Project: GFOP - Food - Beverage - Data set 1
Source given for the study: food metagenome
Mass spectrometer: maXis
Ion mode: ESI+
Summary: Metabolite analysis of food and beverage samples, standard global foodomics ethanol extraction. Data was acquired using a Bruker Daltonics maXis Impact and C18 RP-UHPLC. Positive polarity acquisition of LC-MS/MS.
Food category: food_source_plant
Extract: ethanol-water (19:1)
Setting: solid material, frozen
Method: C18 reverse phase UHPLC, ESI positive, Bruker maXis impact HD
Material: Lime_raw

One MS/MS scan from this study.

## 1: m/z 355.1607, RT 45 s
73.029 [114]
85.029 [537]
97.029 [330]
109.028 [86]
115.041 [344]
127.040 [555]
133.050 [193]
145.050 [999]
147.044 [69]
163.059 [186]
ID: Likely formula C14H26O10 ([M+H]+, ion C14H27O10+).
Peaks:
73.029 C3H5O2+
85.029 C4H5O2+
97.029 C5H5O2+
109.028 C6H5O2+
115.041 C5H7O3+
127.040 C6H7O3+
133.050 C5H9O4+
145.050 C6H9O4+
147.044 C9H7O2+
